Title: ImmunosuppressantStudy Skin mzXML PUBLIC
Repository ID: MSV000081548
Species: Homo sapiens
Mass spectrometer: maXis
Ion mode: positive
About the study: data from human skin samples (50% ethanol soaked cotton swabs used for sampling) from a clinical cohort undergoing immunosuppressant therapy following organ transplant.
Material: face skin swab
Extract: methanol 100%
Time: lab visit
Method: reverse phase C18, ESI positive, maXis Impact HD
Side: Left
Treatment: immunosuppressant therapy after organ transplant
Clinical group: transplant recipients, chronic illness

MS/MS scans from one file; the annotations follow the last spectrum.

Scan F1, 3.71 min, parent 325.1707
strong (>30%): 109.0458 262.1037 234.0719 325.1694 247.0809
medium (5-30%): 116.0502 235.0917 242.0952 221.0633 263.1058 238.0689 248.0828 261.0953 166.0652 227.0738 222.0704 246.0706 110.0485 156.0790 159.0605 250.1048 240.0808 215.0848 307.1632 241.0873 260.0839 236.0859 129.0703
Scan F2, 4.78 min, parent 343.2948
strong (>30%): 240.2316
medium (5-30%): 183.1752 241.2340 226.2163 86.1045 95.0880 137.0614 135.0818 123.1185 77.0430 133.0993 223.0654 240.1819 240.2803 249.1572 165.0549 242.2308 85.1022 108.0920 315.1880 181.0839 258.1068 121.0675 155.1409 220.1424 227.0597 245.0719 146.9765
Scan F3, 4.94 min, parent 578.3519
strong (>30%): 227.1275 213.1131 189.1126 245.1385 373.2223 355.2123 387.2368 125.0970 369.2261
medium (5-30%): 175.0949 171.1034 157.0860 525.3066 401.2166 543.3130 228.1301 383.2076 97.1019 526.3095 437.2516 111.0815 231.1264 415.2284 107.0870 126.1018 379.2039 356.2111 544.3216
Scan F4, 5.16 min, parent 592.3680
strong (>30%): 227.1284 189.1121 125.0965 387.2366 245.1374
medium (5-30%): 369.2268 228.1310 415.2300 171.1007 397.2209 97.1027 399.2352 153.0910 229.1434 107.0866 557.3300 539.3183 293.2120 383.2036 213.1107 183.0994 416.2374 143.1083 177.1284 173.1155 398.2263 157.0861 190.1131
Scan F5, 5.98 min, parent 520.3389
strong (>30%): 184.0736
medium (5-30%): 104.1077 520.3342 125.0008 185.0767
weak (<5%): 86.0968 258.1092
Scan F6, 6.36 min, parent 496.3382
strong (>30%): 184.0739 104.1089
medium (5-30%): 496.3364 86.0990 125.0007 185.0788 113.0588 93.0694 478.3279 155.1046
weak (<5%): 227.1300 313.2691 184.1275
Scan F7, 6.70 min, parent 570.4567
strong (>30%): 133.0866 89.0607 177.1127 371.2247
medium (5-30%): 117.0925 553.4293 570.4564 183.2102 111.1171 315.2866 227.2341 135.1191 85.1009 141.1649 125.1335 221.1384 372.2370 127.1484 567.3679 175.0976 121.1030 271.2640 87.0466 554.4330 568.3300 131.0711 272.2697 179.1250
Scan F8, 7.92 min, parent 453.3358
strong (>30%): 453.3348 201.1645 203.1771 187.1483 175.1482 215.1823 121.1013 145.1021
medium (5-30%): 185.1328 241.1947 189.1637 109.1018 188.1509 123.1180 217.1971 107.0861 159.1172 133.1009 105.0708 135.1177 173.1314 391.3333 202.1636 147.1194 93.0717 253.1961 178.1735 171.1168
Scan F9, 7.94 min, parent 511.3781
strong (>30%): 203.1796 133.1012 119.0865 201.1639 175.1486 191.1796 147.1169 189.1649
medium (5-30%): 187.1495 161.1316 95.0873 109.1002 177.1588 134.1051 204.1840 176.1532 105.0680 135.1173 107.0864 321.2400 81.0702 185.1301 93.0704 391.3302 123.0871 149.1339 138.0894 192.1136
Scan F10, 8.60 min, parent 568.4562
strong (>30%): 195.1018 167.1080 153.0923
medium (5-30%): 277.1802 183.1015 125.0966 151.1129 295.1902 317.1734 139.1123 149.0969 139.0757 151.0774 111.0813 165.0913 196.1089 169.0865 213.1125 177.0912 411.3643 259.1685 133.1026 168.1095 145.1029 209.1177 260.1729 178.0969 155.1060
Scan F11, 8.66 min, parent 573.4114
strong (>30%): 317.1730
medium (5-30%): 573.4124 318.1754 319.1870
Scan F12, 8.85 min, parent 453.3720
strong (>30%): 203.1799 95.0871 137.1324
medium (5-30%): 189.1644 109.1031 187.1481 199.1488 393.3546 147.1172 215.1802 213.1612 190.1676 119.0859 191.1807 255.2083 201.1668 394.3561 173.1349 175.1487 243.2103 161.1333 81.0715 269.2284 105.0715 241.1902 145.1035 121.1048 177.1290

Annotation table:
F1 (325.1707): Citalopram, C20H21FN2O, [M+H]+, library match (level 2). SMILES CN(C)CCCC1(c2ccc(F)cc2)OCc2cc(C#N)ccc21. Belongs to Benzenoids / Benzene and substituted derivatives.
Peak assignments: 109.0458 C7H6F+ fluorobenzyl; 159.0605 C11H8F+; 215.0848 C17H11+; 221.0633 C15H8FN+•; 222.0704 C15H9FN+; 227.0738 C14H10FNO+•; 236.0859 C16H11FN+ (loss of C4H11NO); 240.0808 C15H11FNO+ from *C1(c2ccc(F)cc2)OCc2cc(C#N)ccc21; 261.0953 C18H12FN+•; 262.1037 C18H13FN+ (loss of C2H9NO); 325.1694 C20H22FN2O+ (precursor)
F2 (343.2948): The ion is C19H39N2O3+. Likely class: Carboxylic acids and derivatives.
Peak assignments: 85.1022 C6H13+; 183.1752 C12H23O+; 226.2163 C14H28NO+; 240.2316 C15H30NO+
F3 (578.3519): The ion is C28H52NO11+. Likely class: Glycerolipids.
Peak assignments: 97.1019 C7H13+; 111.0815 C7H11O+; 125.0970 C8H13O+; 157.0860 C8H13O3+; 171.1034 C12H13N+•; 189.1126 C9H17O4+; 213.1131 C11H17O4+; 227.1275 C12H19O4+; 231.1264 C14H17NO2+•; 245.1385 C12H21O5+; 355.2123 C19H31O6+; 369.2261 C20H33O6+; 373.2223 C19H33O7+; 387.2368 C20H35O7+; 401.2166 C20H33O8+; 525.3066 C28H45O9+ (loss of 2 H2O + NH3); 544.3216 C28H48O10+•
F4 (592.3680): Ion C29H54NO11+, likely [M+NH4]+ of C29H50O11; structure open.
Peak assignments: 107.0866 C8H11+; 125.0965 C8H13O+; 153.0910 C9H13O2+; 157.0861 C8H13O3+; 171.1007 C9H15O3+; 177.1284 C12H17O+; 189.1121 C9H17O4+; 227.1284 C12H19O4+; 229.1434 C12H21O4+; 245.1374 C12H21O5+; 293.2120 C18H29O3+; 369.2268 C20H33O6+; 387.2366 C20H35O7+; 539.3183 C29H47O9+ (loss of 2 H2O + NH3); 557.3300 C29H49O10+ (loss of H2O + NH3)
F5 (520.3389): Level 3: LPC 18:2 | C26H50NO7P | [M+H]+.
Peak assignments: 86.0968 C5H12N+; 104.1077 C5H14NO+; 125.0008 C2H6O4P+; 184.0736 C5H15NO4P+; 258.1092 C8H21NO6P+; 520.3342 C26H51NO7P+ (precursor)
F6 (496.3382): The ion is C24H51NO7P+. Likely class: Glycerophospholipids.
Peak assignments: 93.0694 C7H9+; 113.0588 C6H9O2+; 125.0007 C2H6O4P+; 184.0739 C5H15NO4P+; 478.3279 C24H49NO6P+ (loss of H2O); 496.3364 C24H51NO7P+ (precursor)
F7 (570.4567): Ion C29H64NO9+, likely [M+NH4]+ of C29H60O9; structure open. Likely class: Organooxygen compounds.
Peak assignments: 85.1009 C6H13+; 89.0607 C4H9O2+; 111.1171 C8H15+; 125.1335 C9H17+; 127.1484 C9H19+; 131.0711 C6H11O3+; 133.0866 C6H13O3+; 175.0976 C8H15O4+; 177.1127 C8H17O4+; 183.2102 C13H27+; 221.1384 C10H21O5+; 271.2640 C17H35O2+; 553.4293 C29H61O9+ (loss of NH3); 570.4564 C29H64NO9+ (precursor)
Chance of each structure for C29H60O9 [M+NH4]+: CCCCCCCCCCCCCOCCOCCOCCOCCOCCOCCOCCOCCO: 0.45; CC(C)CCCCCCCCCCOCCOCCOCCOCCOCCOCCOCCOCCO: 0.12; other: 0.43
F8 (453.3358): The ion is C30H45O3+.
Peak assignments: 105.0708 C8H9+; 107.0861 C8H11+; 109.1018 C8H13+; 121.1013 C9H13+; 133.1009 C10H13+; 135.1177 C10H15+; 145.1021 C11H13+; 159.1172 C12H15+; 171.1168 C13H15+; 175.1482 C13H19+; 185.1328 C14H17+; 187.1483 C14H19+; 189.1637 C14H21+; 201.1645 C15H21+; 241.1947 C18H25+; 253.1961 C19H25+; 453.3348 C30H45O3+ (precursor)
Chance of each structure for C30H44O3 [M+H]+: CC(=CC=CC(C)C1CCC2(C)C3CCC4C(C)(C)C(=O)CCC45CC35CCC12C)C(=O)O: 0.25; C=C(C)C12CCC3(C)C(CCC4C5(C)CCC(=O)C(C)(C)C5CCC43C)C1C1CC2OC1=O: 0.04; other: 0.71
F9 (511.3781): The ion is C33H51O4+. Likely class: Prenol lipids.
Peak assignments: 81.0702 C6H9+; 93.0704 C7H9+; 107.0864 C8H11+; 109.1002 C8H13+; 119.0865 C9H11+; 133.1012 C10H13+; 135.1173 C10H15+; 147.1169 C11H15+; 161.1316 C12H17+; 175.1486 C13H19+; 189.1649 C14H21+; 191.1796 C14H23+; 192.1136 C12H16O2+•; 201.1639 C15H21+; 203.1796 C15H23+
F10 (568.4562): Ion C33H62NO6+, likely [M+NH4]+ of C33H58O6; structure open.
Peak assignments: 111.0813 C7H11O+; 125.0966 C8H13O+; 139.0757 C8H11O2+; 139.1123 C9H15O+; 149.0969 C10H13O+; 151.1129 C10H15O+; 155.1060 C9H15O2+; 165.0913 C10H13O2+; 169.0865 C9H13O3+; 177.0912 C11H13O2+; 183.1015 C10H15O3+; 195.1018 C11H15O3+; 196.1089 C11H16O3+•; 209.1177 C12H17O3+; 213.1125 C11H17O4+; 259.1685 C17H23O2+; 277.1802 C17H25O3+; 295.1902 C17H27O4+
F11 (573.4114): Ion C33H58NaO6+, likely [M+Na]+ of C33H58O6; structure open.
Peak assignments: 317.1730 C17H26NaO4+; 319.1870 C17H28NaO4+; 573.4124 C33H58NaO6+ (precursor)
F12 (453.3720): The ion is C31H49O2+. Likely class: Prenol lipids.
Peak assignments: 119.0859 C9H11+; 137.1324 C10H17+; 147.1172 C11H15+; 161.1333 C12H17+; 175.1487 C13H19+; 187.1481 C14H19+; 189.1644 C14H21+; 191.1807 C14H23+; 199.1488 C15H19+; 203.1799 C15H23+; 215.1802 C16H23+; 243.2103 C18H27+
